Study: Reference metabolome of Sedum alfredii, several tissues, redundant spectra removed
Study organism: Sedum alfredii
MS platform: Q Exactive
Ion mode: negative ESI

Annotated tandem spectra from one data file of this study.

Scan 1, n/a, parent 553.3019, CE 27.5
>25%: 59.014 [C2H3O2-]
5-25%: 71.014 [C3H3O2-]
<5%: 61.988 85.029 [C4H5O2-] 101.024 [C4H5O3-] 467.302 [C26H43O7-]
Identity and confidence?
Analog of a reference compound (C=C1C(OC2OC(CO)C(O)C(O)C2O)CC2C(C)(C)C(O)CCC2(C)C1CCC(C)=CCOC(=O)CC(=O)O); mass difference -15.9949, -O. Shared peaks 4, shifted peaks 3. So [M-H]- of C29H46O10. Probably one oxygen fewer (a deoxy form); the site is not known. The link is tentative.

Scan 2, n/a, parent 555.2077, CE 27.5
>25%: 108.022 [C6H4O2-•] 152.012 [C7H4O4-•] 167.035 [C8H7O4-]
5-25%: 59.014 [C2H3O2-] 123.045 [C7H7O2-] 183.102 [C10H15O3-] 225.113 [C12H17O4-] 243.124 387.166 555.209 [C26H35O13- (precursor)]
Identity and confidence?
C26H35O13-; most likely C26H36O13 as [M-H]-. No structure assigned.

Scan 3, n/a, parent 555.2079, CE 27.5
>25%: 59.014 [C2H3O2-] 122.037 [C7H6O2-•] 123.045 [C7H7O2-] 183.103 [C10H15O3-] 511.218 555.208 [C26H35O13- (precursor)]
5-25%: 108.022 [C6H4O2-•] 109.030 [C6H5O2-] 139.113 [C9H15O-] 225.113 [C12H17O4-]
Which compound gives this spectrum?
C26H35O13-; most likely C26H36O13 as [M-H]-. No structure assigned.

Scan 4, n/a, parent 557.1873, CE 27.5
>25%: 125.024 [C6H5O3-] 151.004 169.014 [C7H5O5-] 557.187 [C25H33O14- (precursor)]
5-25%: 57.035 [C3H5O-] 65.003 [C4HO-] 83.014 [C4H3O2-] 107.014
<5%: 193.014 [C9H5O5-]
Identity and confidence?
C25H33O14-; most likely C25H34O14 as [M-H]-. No structure assigned.

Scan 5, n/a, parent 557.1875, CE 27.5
>25%: 125.024 [C6H5O3-] 151.004 169.014 [C7H5O5-] 557.187 [C25H33O14- (precursor)]
5-25%: 57.034 [C3H5O-] 65.003 [C4HO-] 83.014 [C4H3O2-] 107.014
<5%: 193.014
Annotation?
C25H33O14-; most likely C25H34O14 as [M-H]-. No structure assigned.

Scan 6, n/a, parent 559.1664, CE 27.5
>25%: 88.988 [C2HO4-]
5-25%: 59.014 [C2H3O2-] 60.993 [CHO3-] 61.988
<5%: 57.035 [C3H5O-] 99.045 [C5H7O2-] 163.076 [C10H11O2-]
Best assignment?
Ion formula probably C24H31O15-.

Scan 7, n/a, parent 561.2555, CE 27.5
>25%: 59.014 [C2H3O2-] 61.988 71.014 [C3H3O2-] 89.024 [C3H5O3-] 101.024 [C4H5O3-] 149.046 [C5H9O5-]
5-25%: 73.029 [C3H5O2-] 99.009 [C4H3O3-] 99.045 [C5H7O2-] 501.305
Which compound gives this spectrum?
Ion formula C26H41O13-; adduct and structure open.

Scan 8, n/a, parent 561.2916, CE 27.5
>25%: 57.034 [C3H5O-] 59.014 [C2H3O2-] 71.014 [C3H3O2-] 99.045 [C5H7O2-] 101.024 [C4H5O3-] 417.249
5-25%: 89.024 [C3H5O3-] 113.024 [C5H5O3-] 125.024 [C6H5O3-] 561.289 [C27H45O12- (precursor)]
Best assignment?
Ion formula C27H45O12-; adduct and structure open.

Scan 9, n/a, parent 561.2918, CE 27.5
>25%: 57.034 [C3H5O-] 59.014 [C2H3O2-] 61.988 71.014 [C3H3O2-] 99.045 [C5H7O2-] 101.024 [C4H5O3-] 501.307
5-25%: 89.024 [C3H5O3-] 125.025 [C6H5O3-] 417.250 [C21H37O8-]
Best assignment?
Ion formula C27H45O12-; adduct and structure open.

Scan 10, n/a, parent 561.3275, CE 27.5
>25%: 59.014 [C2H3O2-] 71.014 [C3H3O2-] 561.328 [C28H49O11- (precursor)]
5-25%: 61.988 73.029 [C3H5O2-] 85.029 [C4H5O2-] 89.024 [C3H5O3-] 101.024 [C4H5O3-] 113.024 [C5H5O3-] 501.307
Identity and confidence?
Ion formula C28H49O11-; adduct and structure open.

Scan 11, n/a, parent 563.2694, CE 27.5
>25%: 59.014 [C2H3O2-] 61.988 71.014 [C3H3O2-] 89.024 [C3H5O3-] 99.009 [C4H3O3-] 101.024 [C4H5O3-] 149.046 [C5H9O5-] 503.250
5-25%: 73.029 [C3H5O2-] 131.035 [C5H7O4-]
What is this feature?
Ion formula C26H43O13-; adduct and structure open.

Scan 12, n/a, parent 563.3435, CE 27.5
>25%: 59.014 [C2H3O2-] 61.988 71.014 [C3H3O2-] 503.322
5-25%: 73.029 [C3H5O2-] 85.029 [C4H5O2-] 89.024 [C3H5O3-] 101.024 [C4H5O3-] 113.025 [C5H5O3-] 521.333
What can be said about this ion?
Ion formula C28H51O11-; adduct and structure open.

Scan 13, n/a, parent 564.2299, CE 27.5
>25%: 61.988
5-25%: 59.014 [C2H3O2-] 71.014 [C3H3O2-] 504.326
<5%: 101.024 503.323
Annotation?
Formula only (level 4): ion C24H38NO14-; adduct uncertain.

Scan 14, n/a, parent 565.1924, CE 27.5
>25%: 177.019 [C9H5O4-]
5-25%: 59.014 [C2H3O2-] 61.988 243.124 387.166
<5%: 71.014 101.024 183.103 [C10H15O3-] 225.113 [C12H17O4-] 505.335
What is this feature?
Ion formula C27H33O13-; adduct and structure open.

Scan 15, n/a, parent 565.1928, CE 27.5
>25%: 177.019 [C9H5O4-]
5-25%: 59.014 [C2H3O2-] 61.988 225.113 [C12H17O4-] 243.123 387.166 [C18H27O9-]
<5%: 71.014 [C3H3O2-] 83.014 183.103 [C10H15O3-] 505.337
What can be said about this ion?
Ion formula C27H33O13-; adduct and structure open.

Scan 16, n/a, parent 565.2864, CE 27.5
>25%: 59.014 [C2H3O2-] 61.988 177.019 [C9H5O4-] 505.266 [C24H41O11-]
5-25%: 71.014 [C3H3O2-] 73.030 [C3H5O2-] 85.029 [C4H5O2-] 89.025 [C3H5O3-] 101.024 [C4H5O3-] 343.155
Which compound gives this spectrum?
Ion formula C26H45O13-; adduct and structure open.

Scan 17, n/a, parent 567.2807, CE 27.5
>25%: 61.988 137.097 [C9H13O-] 155.108 [C9H15O2-] 549.270 567.281 [C29H43O11- (precursor)]
5-25%: 59.014 [C2H3O2-] 121.066 [C8H9O-] 199.098 [C10H15O4-] 205.123 [C13H17O2-] 429.176
Identity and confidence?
Ion formula C29H43O11-; adduct and structure open.

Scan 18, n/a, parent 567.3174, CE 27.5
>25%: 59.014 [C2H3O2-]
5-25%: 61.988
What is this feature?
Ion formula C30H47O10-; adduct and structure open. Class: Prenol lipids.
Ranked candidates for C30H48O10 [M-H]-: 15,16-Di-O-acetyldarutoside, CC(=O)OCC(OC(C)=O)C1(C)C=C2CCC3C(C)(C)C(OC4OC(CO)C(O)C(O)C4O)CCC3(C)C2CC1 (21%); something else (79%)

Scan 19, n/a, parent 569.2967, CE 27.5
>25%: 59.014 [C2H3O2-]
5-25%: 61.988 71.014 [C3H3O2-] 101.024 [C4H5O3-] 113.024 [C5H5O3-] 155.108 569.300 [C29H45O11- (precursor)]
<5%: 85.030 [C4H5O2-] 89.024 [C3H5O3-] 483.299 [C26H43O8-]
Which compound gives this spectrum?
[M-H]- of C29H46O11; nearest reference C=C1C(OC2OC(CO)C(O)C(O)C2O)CC2C(C)(C)C(O)CCC2(C)C1CCC(C)=CCOC(=O)CC(=O)O, or a close isomer. Belongs to Lipids and lipid-like molecules / Prenol lipids.

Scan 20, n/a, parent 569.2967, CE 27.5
>25%: 59.014 [C2H3O2-] 116.929
5-25%: 61.988 71.014 [C3H3O2-] 99.926 115.921 226.965 483.296
<5%: 85.030 101.024 [C4H5O3-]
Best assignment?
Ion formula C29H45O11-; adduct and structure open. Class: Prenol lipids.

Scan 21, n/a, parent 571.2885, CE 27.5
>25%: 78.959 [O3P-] 152.996 [C3H6O5P-] 241.012 [C6H10O8P-] 255.233 [C16H31O2-] 571.289 [C25H48O12P- (precursor)]
5-25%: 96.970 [H2O4P-] 315.048
<5%: 61.988 256.236 391.225
Which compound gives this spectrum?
Fragments are those of a lysophosphatidylinositol. Mass fits LPI 16:0, C25H49O12P, as [M-H]-.

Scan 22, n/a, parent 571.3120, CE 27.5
>25%: 59.014 [C2H3O2-]
5-25%: 71.014 [C3H3O2-] 373.259
<5%: 85.029 101.024 [C4H5O3-] 485.312 527.322
What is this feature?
C29H47O11-; most likely C29H48O11 as [M-H]-. No structure assigned.

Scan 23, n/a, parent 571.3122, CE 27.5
>25%: 59.014 [C2H3O2-]
5-25%: 61.988 71.014 [C3H3O2-] 85.030 [C4H5O2-] 101.025 [C4H5O3-] 467.301 485.311 527.321
<5%: 113.024 [C5H5O3-] 285.040
Which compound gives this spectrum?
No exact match. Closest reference: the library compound, C=C1C(OC2OC(CO)C(O)C(O)C2O)CC2C(C)(C)C(O)CCC2(C)C1CCC(C)=CCOC(=O)CC(=O)O ([M-H]- 569.2967), shifted by +2.0157 (+H2). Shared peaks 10, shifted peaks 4. Likely C29H48O11, observed as [M-H]-. Treat the relationship as a lead only.

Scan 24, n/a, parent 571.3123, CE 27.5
>25%: 59.014 [C2H3O2-] 61.988
5-25%: 71.014 [C3H3O2-] 85.029 [C4H5O2-] 116.929 467.301 485.311
<5%: 113.025 [C5H5O3-] 149.060 [C9H9O2-] 287.151 [C14H23O6-]
Which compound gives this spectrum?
Ion formula C29H47O11-; adduct and structure open.

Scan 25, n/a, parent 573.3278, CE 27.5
>25%: 59.014 [C2H3O2-]
5-25%: 61.988 71.014 [C3H3O2-] 73.030 [C3H5O2-] 89.025 [C3H5O3-] 101.024 [C4H5O3-] 113.024 [C5H5O3-]
<5%: 85.030 [C4H5O2-] 513.273
What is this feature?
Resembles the [M-H]- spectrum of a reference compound (C=C1C(OC2OC(CO)C(O)C(O)C2O)CC2C(C)(C)C(O)CCC2(C)C1CCC(C)=CCOC(=O)CC(=O)O, m/z 569.2967); the precursor differs by +H4. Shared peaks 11, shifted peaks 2. Likely C29H50O11, observed as [M-H]-. Likely change: four more hydrogens.

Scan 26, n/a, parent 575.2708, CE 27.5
>25%: 59.014 [C2H3O2-] 71.014 [C3H3O2-] 73.029 [C3H5O2-] 89.024 [C3H5O3-] 101.024 [C4H5O3-] 103.040 [C4H7O3-] 163.061 [C6H11O5-]
5-25%: 85.030 [C4H5O2-] 119.035 [C4H7O4-] 205.071
What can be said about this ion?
Ion formula C27H43O13-; adduct and structure open.

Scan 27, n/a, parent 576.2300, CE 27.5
>25%: 61.988
5-25%: 57.035 [C3H5O-] 59.014 [C2H3O2-] 71.014 [C3H3O2-] 73.029 [C3H5O2-] 99.045 [C5H7O2-] 101.024 [C4H5O3-] 113.025 [C5H5O3-] 125.025 [C6H5O3-] 513.234
What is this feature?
Ion formula probably C25H38NO14-.

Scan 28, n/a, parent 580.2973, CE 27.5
>25%: 61.988 517.302
<5%: 59.014 [C2H3O2-] 71.014 [C3H3O2-]
What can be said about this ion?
Formula only (level 4): ion C26H46NO13-; adduct uncertain.

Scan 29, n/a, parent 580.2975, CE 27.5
>25%: 61.988 517.302
<5%: 59.014 [C2H3O2-] 71.014
What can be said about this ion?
Precursor ion composition C26H46NO13-; no structure assigned.

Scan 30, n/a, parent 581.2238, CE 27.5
>25%: 134.037 [C8H6O2-•] 178.027 [C9H6O4-•] 193.050 [C10H9O4-] 581.224 [C28H37O13- (precursor)]
5-25%: 137.024 [C7H5O3-] 149.061 [C9H9O2-] 183.102 [C10H15O3-] 225.113 [C12H17O4-] 243.123 387.166
Annotation?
C28H37O13-; most likely C28H38O13 as [M-H]-. No structure assigned.

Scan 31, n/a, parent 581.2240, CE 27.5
>25%: 134.037 [C8H6O2-•] 178.027 [C9H6O4-•] 193.050 [C10H9O4-]
5-25%: 137.024 [C7H5O3-] 149.061 [C9H9O2-] 183.103 [C10H15O3-] 225.113 [C12H17O4-] 243.123 387.166 581.225 [C28H37O13- (precursor)]
Which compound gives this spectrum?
C28H37O13-; most likely C28H38O13 as [M-H]-. No structure assigned.

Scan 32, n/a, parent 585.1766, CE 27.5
>25%: 135.045 [C8H7O2-] 151.004 161.024 [C9H5O3-] 585.176 [C33H29O10- (precursor)]
5-25%: 65.003 [C4HO-] 107.014 125.024 [C6H5O3-] 134.038 [C8H6O2-•] 286.048 287.056
Which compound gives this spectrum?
C33H29O10-; most likely C33H30O10 as [M-H]-. No structure assigned.

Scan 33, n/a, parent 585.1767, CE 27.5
>25%: 135.045 [C8H7O2-] 151.004 585.176 [C33H29O10- (precursor)]
5-25%: 65.003 [C4HO-] 107.014 125.024 [C6H5O3-] 134.038 [C8H6O2-•] 161.024 [C9H5O3-] 286.048 287.056
What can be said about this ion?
C33H29O10-; most likely C33H30O10 as [M-H]-. No structure assigned.

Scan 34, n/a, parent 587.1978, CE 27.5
>25%: 75.009 [C2H3O3-] 119.050 [C8H7O-] 163.040 [C9H7O3-] 587.198 [C26H35O15- (precursor)]
5-25%: 59.014 [C2H3O2-] 71.014 [C3H3O2-] 96.960 129.019 [C5H5O4-] 145.030 [C9H5O2-] 177.040 [C6H9O6-]
What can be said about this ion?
C26H35O15-; most likely C26H36O15 as [M-H]-. No structure assigned.

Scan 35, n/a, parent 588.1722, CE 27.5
>25%: 115.004 [C4H3O4-] 133.014 [C4H5O5-] 163.040 [C9H7O3-]
5-25%: 61.988 71.014 [C3H3O2-] 119.050 [C8H7O-]
<5%: 279.052 [C13H11O7-]
Which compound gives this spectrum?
Ion formula probably C28H30NO13-.

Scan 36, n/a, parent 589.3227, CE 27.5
>25%: 253.093 293.212 [C18H29O3-]
5-25%: 59.014 [C2H3O2-] 61.988 195.139 [C12H19O2-] 275.202 [C18H27O2-] 294.215
<5%: 71.014 [C3H3O2-] 101.024 [C4H5O3-] 113.024 [C5H5O3-]
What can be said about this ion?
Ion formula C29H49O12-; adduct and structure open.

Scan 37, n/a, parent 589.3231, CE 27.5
>25%: 59.014 [C2H3O2-] 485.312
5-25%: 61.988 71.014 [C3H3O2-] 85.030 [C4H5O2-] 89.024 [C3H5O3-] 101.024 [C4H5O3-] 113.024 [C5H5O3-] 503.322 529.306
What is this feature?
Ion formula C29H49O12-; adduct and structure open.

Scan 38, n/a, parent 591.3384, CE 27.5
>25%: 59.014 [C2H3O2-] 61.988 487.327
5-25%: 71.014 [C3H3O2-] 85.029 [C4H5O2-] 89.024 [C3H5O3-] 101.024 [C4H5O3-] 113.025 [C5H5O3-] 488.330 505.339 [C26H49O9-]
Annotation?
Ion formula C29H51O12-; adduct and structure open.
